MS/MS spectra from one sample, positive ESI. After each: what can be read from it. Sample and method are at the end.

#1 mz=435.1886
72.081, int 0.03 C4H10N+
81.070, int 0.07 C6H9+
84.081, int 0.06 C5H10N+
86.096, int 0.09 C5H12N+
93.070, int 0.02 C7H9+
95.085, int 0.05 C7H11+
99.080, int 0.02 C6H11O+
105.070, int 0.02 C8H9+
109.101, int 0.05 C8H13+
120.081, int 0.13 C8H10N+
127.111, int 0.02 C8H15O+
145.101, int 0.02 C11H13+
181.050, int 0.02 C9H9O4+
435.188, int 1.00 C23H28N2NaO5+ (precursor)
Annotation: Ion C23H28N2NaO5+, likely [M+Na]+ of C23H28N2O5; structure open. Likely class: Cinnamic acids and derivatives. Another ion of the same compound would help confirm this. tR 3.6 min.

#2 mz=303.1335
95.049, int 0.03
107.085, int 0.02
124.076, int 0.07 C7H10NO+
138.091, int 0.02
180.102, int 0.22 C10H14NO2+
212.107, int 0.02
214.124, int 0.03
229.134, int 0.20 C14H17N2O+ (C2H2O3 lost)
243.113, int 0.08 C14H15N2O2+ (C2H4O2 lost)
257.128, int 1.00 C15H17N2O2+ (CH2O2 lost)
258.133, int 0.06
259.144, int 0.02
285.123, int 0.24 C16H17N2O3+ (H2O lost)
303.134, int 0.12 C16H19N2O4+ (precursor)
Annotation: Ion C16H19N2O4+, likely [M+H]+ of C16H18N2O4; structure open. tR 3.6 min.
Structure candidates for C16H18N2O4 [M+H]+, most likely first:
  C=CC1=C(C)C(=CC2=C(C)C(CCC(=O)O)C(=O)N2)NC1=O 17%
  not listed 83%

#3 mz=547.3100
70.065, int 0.11 C4H8N+
86.096, int 0.42 C5H12N+
107.049, int 0.09 C7H7O+
116.071, int 0.31 C5H10NO2+
120.081, int 0.09 C8H10N+
178.086, int 1.00 C10H12NO2+
178.122, int 0.46 C11H16NO+
206.118, int 0.27 C12H16NO2+
229.154, int 0.17 C11H21N2O3+
275.175, int 0.10 C16H23N2O2+
291.170, int 0.46 C16H23N2O3+
291.206, int 0.12 C17H27N2O2+
319.165, int 0.33 C17H23N2O4+
319.202, int 0.09 C18H27N2O3+
Annotation: Ion C28H43N4O7+, likely [M+H]+ of C28H42N4O7; structure open. tR 3.6 min.

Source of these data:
Source: Homo sapiens
MS platform: Q Exactive
Preparation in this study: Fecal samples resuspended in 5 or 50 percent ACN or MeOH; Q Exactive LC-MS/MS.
Run details: extract: 50% methanol; material: feces
Title: Fecal characterization test dataset
